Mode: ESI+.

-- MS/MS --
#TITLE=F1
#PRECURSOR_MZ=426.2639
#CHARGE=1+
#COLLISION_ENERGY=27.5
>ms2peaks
Ion at 65.0394, int. 160
Ion at 81.0705, int. 120
Ion at 91.0548, int. 3279 C7H7+
Ion at 106.0656, int. 140
Ion at 109.0653, int. 160
Ion at 118.0656, int. 250 C8H8N+
Ion at 119.0494, int. 1541 C8H7O+
Ion at 131.0733, int. 130
Ion at 132.0810, int. 140
Ion at 137.0598, int. 4419 C8H9O2+
Ion at 146.0963, int. 210 C10H12N+
Ion at 160.1123, int. 300 C11H14N+
Ion at 244.2057, int. 360 C17H26N+
Ion at 272.2009, int. 3530 C18H26NO+
Ion at 273.2056, int. 90
Ion at 290.2115, int. 2340 C18H28NO2+
Ion at 426.2641, int. 10000 precursor
Interpretation: The ion is C26H36NO4+. (p = 0.99).

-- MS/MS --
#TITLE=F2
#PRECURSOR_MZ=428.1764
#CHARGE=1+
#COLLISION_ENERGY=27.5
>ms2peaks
Ion at 55.0186, int. 970 C3H3O+
Ion at 57.0344, int. 1370 C3H5O+
Ion at 57.0708, int. 1429 C4H9+
Ion at 58.0659, int. 920
Ion at 69.0343, int. 3889 C4H5O+
Ion at 71.0499, int. 940 C4H7O+
Ion at 81.0342, int. 3269 C5H5O+
Ion at 85.0291, int. 10000 C4H5O2+
Ion at 85.0654, int. 1320 C5H9O+
Ion at 87.0083, int. 3831 C3H3O3+
Ion at 95.0496, int. 760 C6H7O+
Ion at 97.0289, int. 3269 C5H5O2+
Ion at 98.9759, int. 830
Ion at 99.0447, int. 1790 C5H7O2+
Ion at 103.0758, int. 9072 C5H11O2+
Ion at 105.0186, int. 4529 C3H5O4+
Ion at 109.0289, int. 3621 C6H5O2+
Ion at 113.0602, int. 680 C6H9O2+
Ion at 124.0395, int. 1290
Ion at 127.0392, int. 7852 C6H7O3+
Ion at 127.0757, int. 1750 C7H11O2+
Ion at 145.0496, int. 2791 C6H9O4+
Ion at 159.0291, int. 1420 C6H7O5+
Ion at 163.0966, int. 4561 C7H15O4+
Ion at 173.0805, int. 1060 C8H13O4+
Ion at 231.0501, int. 2360 C9H11O7+
Ion at 357.1176, int. 720 C16H21O9+
Ion at 375.1285, int. 870 C16H23O10+
Interpretation: C16H30NO12+; most likely C16H26O12 as [M+NH4]+. No structure assigned. (p = 0.98).

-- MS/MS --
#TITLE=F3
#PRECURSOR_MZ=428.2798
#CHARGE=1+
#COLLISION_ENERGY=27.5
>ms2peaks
Ion at 55.0549, int. 210
Ion at 67.0548, int. 190
Ion at 79.0551, int. 270
Ion at 81.0703, int. 210
Ion at 91.0549, int. 540 C7H7+
Ion at 93.0704, int. 280
Ion at 105.0704, int. 240
Ion at 119.0856, int. 210
Ion at 133.1014, int. 950 C10H13+
Ion at 137.0597, int. 600 C8H9O2+
Ion at 161.1325, int. 270
Ion at 164.0705, int. 730 C9H10NO2+
Ion at 214.0858, int. 230
Ion at 240.1019, int. 5322 C15H14NO2+
Ion at 242.1177, int. 180
Ion at 254.1176, int. 200
Ion at 266.1181, int. 360
Ion at 268.1330, int. 310
Ion at 282.1483, int. 230
Ion at 296.1650, int. 700 C19H22NO2+
Ion at 310.1801, int. 5288 C20H24NO2+
Ion at 312.1953, int. 610 C20H26NO2+
Ion at 340.2270, int. 1030 C22H30NO2+
Ion at 382.2740, int. 8188 C25H36NO2+
Ion at 428.2796, int. 10000 precursor
Interpretation: C26H38NO4+; most likely C26H37NO4 as [M+H]+. No structure assigned. (p = 0.84).

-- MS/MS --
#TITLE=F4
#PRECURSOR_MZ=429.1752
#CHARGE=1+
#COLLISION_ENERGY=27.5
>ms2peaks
Ion at 53.0395, int. 440 C4H5+
Ion at 55.0187, int. 510 C3H3O+
Ion at 69.0343, int. 2100 C4H5O+
Ion at 73.0292, int. 490 C3H5O2+
Ion at 81.0342, int. 2020 C5H5O+
Ion at 81.0706, int. 630 C6H9+
Ion at 85.0291, int. 3889 C4H5O2+
Ion at 87.0083, int. 1550 C3H3O3+
Ion at 91.0548, int. 490 C7H7+
Ion at 93.0705, int. 830 C7H9+
Ion at 95.0498, int. 1790 C6H7O+
Ion at 97.0290, int. 1420 C5H5O2+
Ion at 99.0446, int. 900 C5H7O2+
Ion at 105.0187, int. 1170 C3H5O4+
Ion at 105.0704, int. 750 C8H9+
Ion at 107.0860, int. 940 C8H11+
Ion at 109.0288, int. 2030 C6H5O2+
Ion at 119.0858, int. 450 C9H11+
Ion at 121.1016, int. 990 C9H13+
Ion at 127.0392, int. 3660 C6H7O3+
Ion at 135.1172, int. 550 C10H15+
Ion at 145.0497, int. 1479 C6H9O4+
Ion at 145.1013, int. 1410 C11H13+
Ion at 159.0289, int. 1340 C6H7O5+
Ion at 163.1119, int. 10000 C11H15O+
Ion at 181.1224, int. 500 C11H17O2+
Ion at 223.1330, int. 870 C13H19O3+
Ion at 231.0499, int. 890 C9H11O7+
Interpretation: C20H29O10+; most likely C20H28O10 as [M+H]+. No structure assigned. (p = 0.93).

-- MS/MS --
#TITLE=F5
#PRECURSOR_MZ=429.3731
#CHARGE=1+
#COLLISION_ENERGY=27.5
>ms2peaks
Ion at 55.0552, int. 250
Ion at 57.0708, int. 1510 C4H9+
Ion at 67.0548, int. 340
Ion at 69.0707, int. 320
Ion at 71.0865, int. 820 C5H11+
Ion at 81.0705, int. 620 C6H9+
Ion at 85.1017, int. 580 C6H13+
Ion at 95.0859, int. 500 C7H11+
Ion at 97.1017, int. 280
Ion at 107.0858, int. 480 C8H11+
Ion at 109.1015, int. 500 C8H13+
Ion at 119.0855, int. 340
Ion at 121.1013, int. 300
Ion at 135.0805, int. 430 C9H11O+
Ion at 137.0964, int. 770 C9H13O+
Ion at 149.0962, int. 1440 C10H13O+
Ion at 159.1172, int. 350
Ion at 163.1120, int. 2030 C11H15O+
Ion at 165.0913, int. 10000 C10H13O2+
Ion at 173.0960, int. 290
Ion at 175.1119, int. 380
Ion at 177.0912, int. 990 C11H13O2+
Ion at 191.1068, int. 890 C12H15O2+
Ion at 205.1226, int. 920 C13H17O2+
Ion at 219.1382, int. 560 C14H19O2+
Ion at 233.1534, int. 310
Ion at 401.3402, int. 280
Ion at 429.3725, int. 5820 precursor
Interpretation: The ion is C29H49O2+. (p = 0.99).
Candidates, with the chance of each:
Cc1c(C)c2c(c(C)c1O)C=CC(C)(CCCC(C)CCCC(C)CCCC(C)C)O2 as [M+H]+ (0.12)
Tocopherylquinone, CC1=C(C)C(=O)C(CCC(C)(O)CCCC(C)CCCC(C)CCCC(C)C)=C(C)C1=O as [M+H-H2O]+ (0.09)
Cc1c(C)c2c(c(C)c1O)CCC(C)(CCCC(C)CCCC(C)CCCC(C)(C)O)O2 as [M+H-H2O]+ (0.04)
13-hydroxy-alpha-tocopherol, Cc1c(C)c2c(c(C)c1O)CCC(C)(CCCC(C)CCCC(C)CCCC(C)CO)O2 as [M+H-H2O]+ (0.03)
not listed (0.72)

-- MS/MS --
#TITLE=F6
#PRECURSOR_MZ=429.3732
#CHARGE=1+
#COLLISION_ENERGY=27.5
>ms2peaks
Ion at 57.0708, int. 1580 C4H9+
Ion at 67.0551, int. 580 C5H7+
Ion at 69.0706, int. 440 C5H9+
Ion at 71.0863, int. 1130 C5H11+
Ion at 81.0706, int. 820 C6H9+
Ion at 83.0862, int. 490 C6H11+
Ion at 85.1017, int. 630 C6H13+
Ion at 95.0861, int. 660 C7H11+
Ion at 105.0702, int. 380
Ion at 107.0859, int. 480 C8H11+
Ion at 109.1017, int. 770 C8H13+
Ion at 119.0858, int. 330
Ion at 121.1014, int. 380
Ion at 131.0857, int. 300
Ion at 135.0805, int. 590 C9H11O+
Ion at 137.0962, int. 990 C9H13O+
Ion at 139.0753, int. 350
Ion at 149.0963, int. 1470 C10H13O+
Ion at 163.1119, int. 2200 C11H15O+
Ion at 165.0912, int. 10000 C10H13O2+
Ion at 175.1122, int. 580 C12H15O+
Ion at 177.0915, int. 1240 C11H13O2+
Ion at 187.1120, int. 360
Ion at 191.1066, int. 1180 C12H15O2+
Ion at 201.1273, int. 370
Ion at 205.1220, int. 1120 C13H17O2+
Ion at 219.1385, int. 540 C14H19O2+
Ion at 429.3725, int. 5630 precursor
Interpretation: The ion is C29H49O2+. (p = 0.99).
Candidates, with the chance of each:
Cc1c(C)c2c(c(C)c1O)C=CC(C)(CCCC(C)CCCC(C)CCCC(C)C)O2 as [M+H]+ (0.12)
Tocopherylquinone, CC1=C(C)C(=O)C(CCC(C)(O)CCCC(C)CCCC(C)CCCC(C)C)=C(C)C1=O as [M+H-H2O]+ (0.09)
Cc1c(C)c2c(c(C)c1O)CCC(C)(CCCC(C)CCCC(C)CCCC(C)(C)O)O2 as [M+H-H2O]+ (0.04)
13-hydroxy-alpha-tocopherol, Cc1c(C)c2c(c(C)c1O)CCC(C)(CCCC(C)CCCC(C)CCCC(C)CO)O2 as [M+H-H2O]+ (0.03)
not listed (0.72)

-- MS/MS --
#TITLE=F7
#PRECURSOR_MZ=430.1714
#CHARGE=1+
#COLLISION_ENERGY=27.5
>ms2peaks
Ion at 53.0394, int. 630 C4H5+
Ion at 55.0188, int. 990 C3H3O+
Ion at 57.0343, int. 540 C3H5O+
Ion at 61.0293, int. 510 C2H5O2+
Ion at 69.0343, int. 4839 C4H5O+
Ion at 73.0292, int. 780 C3H5O2+
Ion at 81.0342, int. 2671 C5H5O+
Ion at 81.0707, int. 510 C6H9+
Ion at 85.0291, int. 9810 C4H5O2+
Ion at 87.0083, int. 2920 C3H3O3+
Ion at 91.0548, int. 1080 C7H7+
Ion at 97.0290, int. 3999 C5H5O2+
Ion at 99.0446, int. 1810 C5H7O2+
Ion at 105.0188, int. 2891 C3H5O4+
Ion at 105.0704, int. 550 C8H9+
Ion at 108.0450, int. 740
Ion at 109.0289, int. 2781 C6H5O2+
Ion at 127.0392, int. 10000 C6H7O3+
Ion at 137.0597, int. 2130 C8H9O2+
Ion at 145.0496, int. 5269 C6H9O4+
Ion at 159.0289, int. 2150 C6H7O5+
Ion at 162.1278, int. 490 C11H16N+
Ion at 189.0916, int. 480 C12H13O2+
Ion at 231.0501, int. 1960 C9H11O7+
Ion at 233.1175, int. 1000 C14H17O3+
Ion at 249.0607, int. 690 C9H13O8+
Ion at 298.1799, int. 830
Ion at 314.2110, int. 1060
Interpretation: C19H28NO10+; most likely C19H24O10 as [M+NH4]+. No structure assigned. (p = 0.95).
Candidates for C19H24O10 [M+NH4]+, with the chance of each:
C=CCc1ccc(OC2OC(COC(=O)CC(=O)O)C(O)C(O)C2O)c(OC)c1 (0.26)
not listed (0.74)

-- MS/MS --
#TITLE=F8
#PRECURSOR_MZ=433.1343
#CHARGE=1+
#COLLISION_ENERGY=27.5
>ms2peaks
Ion at 81.0341, int. 220
Ion at 85.0291, int. 570 C4H5O2+
Ion at 97.0290, int. 340
Ion at 99.0445, int. 360
Ion at 103.0395, int. 410 C4H7O3+
Ion at 109.0288, int. 290
Ion at 127.0392, int. 10000 C6H7O3+
Ion at 145.0497, int. 360
Ion at 271.0581, int. 210
Interpretation: C18H25O12+; most likely C18H24O12 as [M+H]+. No structure assigned. Class: Saccharolipids. (p = 0.97).
Candidates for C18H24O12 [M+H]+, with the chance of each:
Licoagroside B, Cc1occc(=O)c1OC1OC(COC(=O)CC(C)(O)CC(=O)O)C(O)C(O)C1O (0.30)
not listed (0.70)

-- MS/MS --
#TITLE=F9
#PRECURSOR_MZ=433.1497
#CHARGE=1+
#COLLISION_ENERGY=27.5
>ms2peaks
Ion at 69.0344, int. 360
Ion at 81.0344, int. 270
Ion at 85.0291, int. 1530 C4H5O2+
Ion at 97.0290, int. 360
Ion at 121.0289, int. 300
Ion at 127.0393, int. 300
Ion at 137.0601, int. 380
Ion at 145.0494, int. 300
Ion at 163.0393, int. 1020 C9H7O3+
Ion at 165.0186, int. 370
Ion at 183.0812, int. 290
Ion at 200.0831, int. 650
Ion at 211.0755, int. 670 C14H11O2+
Ion at 228.0781, int. 710
Ion at 243.1018, int. 10000 C15H15O3+
Ion at 271.0964, int. 9258 C16H15O4+
Ion at 283.0604, int. 3120 C16H11O5+
Ion at 284.0676, int. 450
Ion at 295.0604, int. 360
Ion at 309.0756, int. 590
Ion at 313.0707, int. 2430 C17H13O6+
Ion at 323.0912, int. 580 C19H15O5+
Ion at 337.0706, int. 1200 C19H13O6+
Ion at 349.0698, int. 270
Ion at 367.0814, int. 730 C20H15O7+
Ion at 379.0799, int. 560
Ion at 397.0913, int. 750
Ion at 415.1011, int. 640
Interpretation: C22H25O9+; most likely C22H24O9 as [M+H]+. No structure assigned. (p = 0.84).

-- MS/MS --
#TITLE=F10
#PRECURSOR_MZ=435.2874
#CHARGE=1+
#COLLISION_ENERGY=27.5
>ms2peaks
Ion at 57.0344, int. 430 C3H5O+
Ion at 57.0708, int. 560 C4H9+
Ion at 71.0864, int. 450 C5H11+
Ion at 81.0707, int. 250
Ion at 95.0861, int. 370
Ion at 113.0003, int. 7852 CH6O4P+
Ion at 169.0263, int. 10000 C4H10O5P+
Interpretation: C22H44O6P+; most likely C22H43O6P as [M+H]+. No structure assigned. (p = 0.97).
Candidates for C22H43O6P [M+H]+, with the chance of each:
CCCCCCCCC=CCCCCCCC=COCC(O)COP(=O)(O)OC (in silico) (0.15)
not listed (0.85)

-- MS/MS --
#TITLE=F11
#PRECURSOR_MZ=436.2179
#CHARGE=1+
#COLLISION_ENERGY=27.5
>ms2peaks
Ion at 53.0393, int. 520 C4H5+
Ion at 55.0550, int. 570 C4H7+
Ion at 67.0551, int. 930 C5H7+
Ion at 69.0343, int. 970 C4H5O+
Ion at 69.0706, int. 790 C5H9+
Ion at 79.0550, int. 1160 C6H7+
Ion at 81.0342, int. 1110 C5H5O+
Ion at 81.0706, int. 3391 C6H9+
Ion at 85.0290, int. 2791 C4H5O2+
Ion at 85.0655, int. 990 C5H9O+
Ion at 87.0083, int. 1410 C3H3O3+
Ion at 91.0548, int. 2310 C7H7+
Ion at 93.0705, int. 10000 C7H9+
Ion at 95.0498, int. 400 C6H7O+
Ion at 95.0861, int. 2859 C7H11+
Ion at 97.0290, int. 1560 C5H5O2+
Ion at 97.0654, int. 750 C6H9O+
Ion at 105.0186, int. 1650 C3H5O4+
Ion at 105.0702, int. 870 C8H9+
Ion at 107.0860, int. 8281 C8H11+
Ion at 109.0288, int. 1140 C6H5O2+
Ion at 109.1015, int. 1270 C8H13+
Ion at 127.0391, int. 1880 C6H7O3+
Ion at 135.1169, int. 8159 C10H15+
Ion at 137.1327, int. 2871 C10H17+
Ion at 145.0500, int. 870 C6H9O4+
Ion at 153.1275, int. 460 C10H17O+
Ion at 286.0689, int. 420
Interpretation: C19H34NO10+; most likely C19H30O10 as [M+NH4]+. No structure assigned. (p = 0.97).
Candidates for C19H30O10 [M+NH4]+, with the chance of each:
CC(C)C1=CC(OC2OC(COC(=O)CC(=O)O)C(O)C(O)C2O)C(C)(O)CC1 (0.11)
CC(C)C1=C(OC2OC(COC(=O)CC(=O)O)C(O)C(O)C2O)CC(C)(O)CC1 (0.04)
not listed (0.85)

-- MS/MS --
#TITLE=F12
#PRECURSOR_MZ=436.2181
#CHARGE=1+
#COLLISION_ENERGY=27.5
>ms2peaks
Ion at 71.0500, int. 1160 C4H7O+
Ion at 73.0656, int. 310
Ion at 79.0549, int. 280
Ion at 81.0706, int. 1591 C6H9+
Ion at 85.0291, int. 370
Ion at 91.0550, int. 200
Ion at 93.0706, int. 1160 C7H9+
Ion at 95.0862, int. 250
Ion at 105.0187, int. 240
Ion at 107.0861, int. 910 C8H11+
Ion at 109.1014, int. 290
Ion at 127.0395, int. 240
Ion at 135.1171, int. 2180 C10H15+
Ion at 153.1275, int. 10000 C10H17O+
Interpretation: C19H34NO10+; most likely C19H30O10 as [M+NH4]+. No structure assigned. (p = 1.00).

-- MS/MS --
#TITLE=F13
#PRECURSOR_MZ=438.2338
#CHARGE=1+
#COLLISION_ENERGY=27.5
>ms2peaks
Ion at 59.0500, int. 220
Ion at 69.0343, int. 630 C4H5O+
Ion at 69.0707, int. 860 C5H9+
Ion at 71.0864, int. 4700 C5H11+
Ion at 73.0292, int. 220
Ion at 81.0342, int. 780 C5H5O+
Ion at 85.0291, int. 1770 C4H5O2+
Ion at 87.0083, int. 1030 C3H3O3+
Ion at 97.0290, int. 1090 C5H5O2+
Ion at 98.9759, int. 240
Ion at 99.0447, int. 300
Ion at 99.0810, int. 10000 C6H11O+
Ion at 105.0187, int. 810 C3H5O4+
Ion at 109.0288, int. 640 C6H5O2+
Ion at 127.0393, int. 1070 C6H7O3+
Ion at 129.1276, int. 1960 C8H17O+
Ion at 145.0495, int. 440 C6H9O4+
Ion at 155.1428, int. 390
Ion at 159.0291, int. 260
Ion at 173.1538, int. 7520 C10H21O2+
Interpretation: C19H36NO10+; most likely C19H32O10 as [M+NH4]+. No structure assigned. (p = 0.98).

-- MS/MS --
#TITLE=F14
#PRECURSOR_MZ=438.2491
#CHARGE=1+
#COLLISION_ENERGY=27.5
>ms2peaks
Ion at 55.0547, int. 460 C4H7+
Ion at 67.0550, int. 380
Ion at 70.0659, int. 320
Ion at 79.0550, int. 380
Ion at 81.0706, int. 300
Ion at 91.0547, int. 380
Ion at 97.1018, int. 330
Ion at 137.0597, int. 700 C8H9O2+
Ion at 149.0598, int. 390
Ion at 161.0596, int. 600 C10H9O2+
Ion at 162.0551, int. 490 C9H8NO2+
Ion at 163.0634, int. 690
Ion at 164.0708, int. 1730 C9H10NO2+
Ion at 173.0599, int. 670 C11H9O2+
Ion at 176.0706, int. 390
Ion at 177.0785, int. 2771 C10H11NO2+•
Ion at 190.0867, int. 310
Ion at 259.0898, int. 530
Ion at 274.1803, int. 1270 C17H24NO2+
Ion at 302.1752, int. 1810 C18H24NO3+
Ion at 320.1858, int. 2310 C18H26NO4+
Ion at 346.2034, int. 310
Ion at 347.0942, int. 320
Ion at 376.1329, int. 1630
Ion at 394.2226, int. 10000 C21H32NO6+
Ion at 420.1573, int. 430
Ion at 420.2383, int. 1880 C23H34NO6+
Ion at 438.2489, int. 6509 precursor
Interpretation: Tentative composition C23H36NO7+. (p = 0.82).

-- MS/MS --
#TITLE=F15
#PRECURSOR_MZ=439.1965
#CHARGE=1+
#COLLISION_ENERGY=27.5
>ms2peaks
Ion at 67.0550, int. 310
Ion at 69.0343, int. 690 C4H5O+
Ion at 79.0549, int. 500 C6H7+
Ion at 81.0341, int. 240
Ion at 81.0706, int. 620 C6H9+
Ion at 83.0498, int. 230
Ion at 85.0291, int. 290
Ion at 91.0548, int. 630 C7H7+
Ion at 93.0705, int. 350
Ion at 95.0497, int. 350
Ion at 105.0703, int. 720 C8H9+
Ion at 107.0496, int. 360
Ion at 107.0860, int. 1670 C8H11+
Ion at 109.0289, int. 280
Ion at 109.1016, int. 650 C8H13+
Ion at 119.0858, int. 380
Ion at 121.1015, int. 1030 C9H13+
Ion at 122.0728, int. 580
Ion at 127.0392, int. 350
Ion at 131.0855, int. 320
Ion at 133.1013, int. 10000 C10H13+
Ion at 135.0806, int. 580 C9H11O+
Ion at 137.0962, int. 4910 C9H13O+
Ion at 149.0961, int. 430 C10H13O+
Ion at 149.1325, int. 780 C11H17+
Ion at 163.1483, int. 240
Ion at 173.1326, int. 570 C13H17+
Ion at 191.1431, int. 4099 C13H19O+
Interpretation: The ion is C22H31O9+. (p = 0.94).

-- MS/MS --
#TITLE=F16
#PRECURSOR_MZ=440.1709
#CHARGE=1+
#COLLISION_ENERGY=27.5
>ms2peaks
Ion at 69.0707, int. 270
Ion at 73.0292, int. 400 C3H5O2+
Ion at 85.0291, int. 370
Ion at 97.0289, int. 310
Ion at 164.0710, int. 310
Ion at 234.0917, int. 230
Ion at 235.0992, int. 1429 C16H13NO+•
Ion at 236.1069, int. 830 C16H14NO+
Ion at 263.0938, int. 340
Ion at 264.1021, int. 5161 C17H14NO2+
Ion at 276.1021, int. 340
Ion at 279.1255, int. 5322 C18H17NO2+•
Ion at 290.1173, int. 630 C19H16NO2+
Ion at 304.0975, int. 260
Ion at 306.1127, int. 210
Ion at 318.1133, int. 500 C20H16NO3+
Ion at 334.1436, int. 550 C21H20NO3+
Ion at 346.1070, int. 420 C21H16NO4+
Ion at 374.1024, int. 1240 C22H16NO5+
Ion at 375.1098, int. 240
Ion at 390.1336, int. 8550 C23H20NO5+
Ion at 396.2379, int. 270
Ion at 408.1444, int. 10000 C23H22NO6+
Ion at 409.1468, int. 240
Ion at 440.1706, int. 3701 precursor
Interpretation: Tentative composition C24H26NO7+. (p = 0.57).

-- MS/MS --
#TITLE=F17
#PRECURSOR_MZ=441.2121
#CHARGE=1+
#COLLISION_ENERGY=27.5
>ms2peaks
Ion at 69.0343, int. 1090 C4H5O+
Ion at 69.0707, int. 1140 C5H9+
Ion at 81.0706, int. 780 C6H9+
Ion at 85.0291, int. 2209 C4H5O2+
Ion at 87.0083, int. 800 C3H3O3+
Ion at 91.0547, int. 650 C7H7+
Ion at 93.0706, int. 1100 C7H9+
Ion at 95.0861, int. 1851 C7H11+
Ion at 97.0290, int. 1541 C5H5O2+
Ion at 105.0188, int. 950 C3H5O4+
Ion at 105.0703, int. 1460 C8H9+
Ion at 107.0861, int. 2080 C8H11+
Ion at 109.1017, int. 1260 C8H13+
Ion at 119.0859, int. 3840 C9H11+
Ion at 121.1015, int. 3191 C9H13+
Ion at 125.0236, int. 620 C6H5O3+
Ion at 127.0391, int. 1410 C6H7O3+
Ion at 133.1013, int. 3369 C10H13+
Ion at 135.1170, int. 760 C10H15+
Ion at 145.1014, int. 730 C11H13+
Ion at 147.1169, int. 960 C11H15+
Ion at 161.1327, int. 760 C12H17+
Ion at 175.1483, int. 10000 C13H19+
Ion at 177.1638, int. 2900 C13H21+
Ion at 187.1483, int. 890 C14H19+
Ion at 193.1590, int. 1170 C13H21O+
Ion at 205.1588, int. 2250 C14H21O+
Ion at 441.2125, int. 1080 precursor
Interpretation: The ion is C22H33O9+. (p = 0.97).

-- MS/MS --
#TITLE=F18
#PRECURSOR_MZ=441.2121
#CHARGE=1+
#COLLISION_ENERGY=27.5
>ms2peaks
Ion at 69.0343, int. 1090 C4H5O+
Ion at 69.0707, int. 1140 C5H9+
Ion at 81.0706, int. 780 C6H9+
Ion at 85.0291, int. 2209 C4H5O2+
Ion at 87.0083, int. 800 C3H3O3+
Ion at 91.0547, int. 650 C7H7+
Ion at 93.0706, int. 1100 C7H9+
Ion at 95.0861, int. 1851 C7H11+
Ion at 97.0290, int. 1541 C5H5O2+
Ion at 105.0188, int. 950 C3H5O4+
Ion at 105.0703, int. 1460 C8H9+
Ion at 107.0861, int. 2080 C8H11+
Ion at 109.1017, int. 1260 C8H13+
Ion at 119.0859, int. 3840 C9H11+
Ion at 121.1015, int. 3191 C9H13+
Ion at 125.0236, int. 620 C6H5O3+
Ion at 127.0391, int. 1410 C6H7O3+
Ion at 133.1013, int. 3369 C10H13+
Ion at 135.1170, int. 760 C10H15+
Ion at 145.1014, int. 730 C11H13+
Ion at 147.1169, int. 960 C11H15+
Ion at 161.1327, int. 760 C12H17+
Ion at 175.1483, int. 10000 C13H19+
Ion at 177.1638, int. 2900 C13H21+
Ion at 187.1483, int. 890 C14H19+
Ion at 193.1590, int. 1170 C13H21O+
Ion at 205.1588, int. 2250 C14H21O+
Ion at 441.2125, int. 1080 precursor
Interpretation: The ion is C22H33O9+. (p = 0.97).

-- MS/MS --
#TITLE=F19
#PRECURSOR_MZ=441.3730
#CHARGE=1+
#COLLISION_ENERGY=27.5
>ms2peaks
Ion at 55.0550, int. 1650 C4H7+
Ion at 67.0551, int. 2460 C5H7+
Ion at 69.0707, int. 3340 C5H9+
Ion at 81.0705, int. 5288 C6H9+
Ion at 83.0861, int. 1360 C6H11+
Ion at 93.0704, int. 3359 C7H9+
Ion at 95.0861, int. 10000 C7H11+
Ion at 105.0702, int. 1949 C8H9+
Ion at 107.0860, int. 4741 C8H11+
Ion at 109.1016, int. 7651 C8H13+
Ion at 119.0859, int. 4319 C9H11+
Ion at 121.1014, int. 4280 C9H13+
Ion at 123.1170, int. 2590 C9H15+
Ion at 133.1013, int. 2371 C10H13+
Ion at 135.1168, int. 2959 C10H15+
Ion at 137.1328, int. 2360 C10H17+
Ion at 147.1168, int. 2100 C11H15+
Ion at 149.1325, int. 1770 C11H17+
Ion at 159.1169, int. 1750 C12H15+
Ion at 161.1325, int. 1560 C12H17+
Ion at 163.1480, int. 1520 C12H19+
Ion at 175.1483, int. 1680 C13H19+
Ion at 187.1484, int. 2030 C14H19+
Ion at 191.1794, int. 2480 C14H23+
Ion at 205.1951, int. 1720 C15H25+
Ion at 405.3519, int. 6611 C30H45+
Ion at 423.3620, int. 4590 C30H47O+
Ion at 441.3723, int. 6240 precursor
Interpretation: C30H49O2+; most likely C30H48O2 as [M+H]+. No structure assigned. (p = 0.82).
Candidates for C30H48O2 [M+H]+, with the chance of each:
allobetulone, CC1(C)CCC23CCC4(C)C(CCC5C6(C)CCC(=O)C(C)(C)C6CCC54C)C2C1OC3 (0.08)
Canophyllal, CC1C(=O)CCC2C1(C)CCC1C2(C)CCC2(C)C3CC(C)(C)CCC3(C=O)CCC12C (0.06)
not listed (0.86)

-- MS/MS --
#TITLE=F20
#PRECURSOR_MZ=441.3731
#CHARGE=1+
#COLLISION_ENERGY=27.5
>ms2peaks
Ion at 55.0550, int. 1300 C4H7+
Ion at 67.0550, int. 2371 C5H7+
Ion at 69.0708, int. 3049 C5H9+
Ion at 81.0707, int. 5571 C6H9+
Ion at 83.0863, int. 1500 C6H11+
Ion at 91.0548, int. 1541 C7H7+
Ion at 93.0705, int. 3040 C7H9+
Ion at 95.0862, int. 8838 C7H11+
Ion at 105.0705, int. 2240 C8H9+
Ion at 107.0860, int. 5791 C8H11+
Ion at 109.1016, int. 7070 C8H13+
Ion at 119.0858, int. 3210 C9H11+
Ion at 121.1015, int. 5161 C9H13+
Ion at 123.1171, int. 3611 C9H15+
Ion at 133.1012, int. 3030 C10H13+
Ion at 135.1170, int. 2871 C10H15+
Ion at 137.1332, int. 2100 C10H17+
Ion at 147.1172, int. 1940 C11H15+
Ion at 149.1328, int. 2140 C11H17+
Ion at 161.1325, int. 1639 C12H17+
Ion at 175.1485, int. 1240 C13H19+
Ion at 189.1640, int. 1350 C14H21+
Ion at 205.1954, int. 1720 C15H25+
Ion at 217.1949, int. 1190 C16H25+
Ion at 231.2107, int. 1350 C17H27+
Ion at 245.2272, int. 3169 C18H29+
Ion at 257.2270, int. 1160 C19H29+
Ion at 441.3725, int. 10000 precursor
Interpretation: The ion is C30H49O2+. Class: Prenol lipids. (p = 1.00).

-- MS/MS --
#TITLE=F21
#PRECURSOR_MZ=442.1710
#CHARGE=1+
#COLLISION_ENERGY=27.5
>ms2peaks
Ion at 53.0395, int. 620 C4H5+
Ion at 58.0660, int. 1440
Ion at 59.0499, int. 420 C3H7O+
Ion at 61.0291, int. 360
Ion at 69.0343, int. 1530 C4H5O+
Ion at 71.0499, int. 640 C4H7O+
Ion at 71.0717, int. 350
Ion at 73.0291, int. 460 C3H5O2+
Ion at 81.0342, int. 1750 C5H5O+
Ion at 81.0706, int. 470 C6H9+
Ion at 85.0291, int. 7310 C4H5O2+
Ion at 91.0549, int. 1060 C7H7+
Ion at 97.0290, int. 3311 C5H5O2+
Ion at 99.0446, int. 3960 C5H7O2+
Ion at 103.0395, int. 7480 C4H7O3+
Ion at 107.0860, int. 370
Ion at 109.0289, int. 2340 C6H5O2+
Ion at 119.0734, int. 510
Ion at 123.0445, int. 380
Ion at 127.0392, int. 10000 C6H7O3+
Ion at 136.0758, int. 2810
Ion at 137.0599, int. 370
Ion at 145.0497, int. 5410 C6H9O4+
Ion at 163.0602, int. 1760 C6H11O5+
Ion at 177.1640, int. 500 C13H21+
Ion at 187.0606, int. 760 C8H11O5+
Ion at 271.0810, int. 600 C12H15O7+
Ion at 289.0911, int. 390
Interpretation: The ion is C20H28NO10+. (p = 0.94).

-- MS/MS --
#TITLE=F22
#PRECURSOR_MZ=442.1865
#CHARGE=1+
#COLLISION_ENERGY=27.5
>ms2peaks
Ion at 91.0549, int. 260
Ion at 115.0545, int. 400 C9H7+
Ion at 137.0598, int. 350
Ion at 143.0492, int. 1610 C10H7O+
Ion at 151.0755, int. 2820 C9H11O2+
Ion at 160.0521, int. 270
Ion at 163.0632, int. 440
Ion at 165.0549, int. 260
Ion at 175.0624, int. 630
Ion at 175.0756, int. 820 C11H11O2+
Ion at 176.0707, int. 280
Ion at 178.0864, int. 1870 C10H12NO2+
Ion at 202.0863, int. 5352 C12H12NO2+
Ion at 203.0938, int. 490
Ion at 204.1021, int. 310
Ion at 231.0888, int. 1010 C13H13NO3+•
Ion at 232.0968, int. 460 C13H14NO3+
Ion at 280.1112, int. 400
Ion at 291.1096, int. 790
Ion at 296.1036, int. 350
Ion at 308.1283, int. 370
Ion at 311.1275, int. 320
Ion at 323.1150, int. 470
Ion at 338.1388, int. 1320 C20H20NO4+
Ion at 348.1233, int. 470 C21H18NO4+
Ion at 364.1546, int. 610 C22H22NO4+
Ion at 382.1650, int. 10000 C22H24NO5+
Ion at 442.1863, int. 6768 precursor
Interpretation: Tentative composition C24H28NO7+. (p = 0.81).

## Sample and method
Study organism: Erythrina variegata
Acquired on: Q Exactive
Study: Reference metabolome of Erythrina variegata, several tissues, redundant spectra removed
